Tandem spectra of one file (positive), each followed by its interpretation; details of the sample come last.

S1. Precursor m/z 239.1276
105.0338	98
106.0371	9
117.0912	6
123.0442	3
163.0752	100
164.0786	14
Likely formula C13H18O4 ([M+H]+, ion C13H19O4+). RT 3.8 min.
Peak assignments: 163.0752 C10H11O2+ (C3H8O2 lost); 117.0912 C6H13O2+; 105.0338 C7H5O+

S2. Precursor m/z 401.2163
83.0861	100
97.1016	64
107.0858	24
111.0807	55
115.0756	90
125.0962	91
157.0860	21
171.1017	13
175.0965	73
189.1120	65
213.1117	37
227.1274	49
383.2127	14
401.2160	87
Composition C20H33O8+; not identified further. This ion alone may not settle the call. RT 3.8 min.
Peak assignments: 401.2160 C20H33O8+ (precursor); 227.1274 C12H19O4+; 213.1117 C11H17O4+; 189.1120 C9H17O4+; 175.0965 C8H15O4+; 171.1017 C9H15O3+; 157.0860 C8H13O3+; 125.0962 C8H13O+; 115.0756 C6H11O2+; 111.0807 C7H11O+; 107.0858 C8H11+; 97.1016 C7H13+; 83.0861 C6H11+

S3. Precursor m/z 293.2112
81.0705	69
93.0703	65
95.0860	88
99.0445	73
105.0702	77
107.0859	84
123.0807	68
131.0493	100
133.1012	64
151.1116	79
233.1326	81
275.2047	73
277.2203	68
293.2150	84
No confident match or formula. RT 3.9 min.

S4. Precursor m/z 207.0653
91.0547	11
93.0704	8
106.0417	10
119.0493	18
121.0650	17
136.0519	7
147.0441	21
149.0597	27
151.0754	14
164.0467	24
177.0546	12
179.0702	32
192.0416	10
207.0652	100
Composition C11H11O4+; not identified further. RT 3.9 min.
Peak assignments: 207.0652 C11H11O4+ (precursor); 192.0416 C10H8O4+•; 179.0702 C10H11O3+ (CO lost); 177.0546 C10H9O3+ (CH2O lost); 164.0467 C9H8O3+•; 151.0754 C9H11O2+ (C2O2 lost); 149.0597 C9H9O2+ (C2H2O2 lost); 147.0441 C9H7O2+ (C2H4O2 lost); 136.0519 C8H8O2+•; 121.0650 C8H9O+ (C3H2O3 lost); 119.0493 C8H7O+ (C3H4O3 lost); 106.0417 C7H6O+•; 93.0704 C7H9+; 91.0547 C7H7+

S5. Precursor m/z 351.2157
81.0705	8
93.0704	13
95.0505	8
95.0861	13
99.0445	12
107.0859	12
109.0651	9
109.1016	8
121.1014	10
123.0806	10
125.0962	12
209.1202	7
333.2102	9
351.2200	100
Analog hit: FA 18:3;O2 | [M+H-H2O]+ | delta +58.0055 | +C2H2O2. That gives C20H31O5+. The scaffold is a hypothesis. RT 3.9 min.
Peak assignments: 351.2200 C20H31O5+ (precursor); 125.0962 C8H13O+; 123.0806 C8H11O+; 121.1014 C9H13+; 109.1016 C8H13+; 109.0651 C7H9O+; 107.0859 C8H11+; 95.0861 C7H11+; 93.0704 C7H9+; 81.0705 C6H9+

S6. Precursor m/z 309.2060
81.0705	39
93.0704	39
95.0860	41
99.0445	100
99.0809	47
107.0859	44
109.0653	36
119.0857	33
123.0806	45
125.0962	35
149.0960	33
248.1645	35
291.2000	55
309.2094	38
Composition C18H29O4+; not identified further. RT 3.9 min.
Peak assignments: 309.2094 C18H29O4+ (precursor); 149.0960 C10H13O+; 125.0962 C8H13O+; 123.0806 C8H11O+; 119.0857 C9H11+; 109.0653 C7H9O+; 107.0859 C8H11+; 99.0809 C6H11O+; 99.0445 C5H7O2+; 95.0860 C7H11+; 93.0704 C7H9+; 81.0705 C6H9+

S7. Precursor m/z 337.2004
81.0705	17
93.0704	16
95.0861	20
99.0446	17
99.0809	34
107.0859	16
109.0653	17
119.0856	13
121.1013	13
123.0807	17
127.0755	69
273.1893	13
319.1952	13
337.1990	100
Unknown. RT 4.0 min.

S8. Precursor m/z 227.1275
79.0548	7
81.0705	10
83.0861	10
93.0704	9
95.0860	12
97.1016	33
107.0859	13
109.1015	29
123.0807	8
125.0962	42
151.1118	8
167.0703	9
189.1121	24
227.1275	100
Composition C12H19O4+; not identified further. Possibly formed in the source. RT 4.0 min.
Peak assignments: 227.1275 C12H19O4+ (precursor); 189.1121 C9H17O4+ (C3H2 lost); 167.0703 C9H11O3+ (C3H8O lost); 151.1118 C10H15O+ (C2H4O3 lost); 125.0962 C8H13O+; 123.0807 C8H11O+; 109.1015 C8H13+; 107.0859 C8H11+; 97.1016 C7H13+; 95.0860 C7H11+; 93.0704 C7H9+; 83.0861 C6H11+; 81.0705 C6H9+; 79.0548 C6H7+

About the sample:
Organism or sample type: Homo sapiens
Acquired on: Q Exactive
Preparation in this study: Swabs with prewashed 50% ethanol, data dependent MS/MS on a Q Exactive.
Extract: 50% ethanol swab
Material: skin or object surface swab
Dataset: MS Group 4 Person 4.1 through 4.4
MassIVE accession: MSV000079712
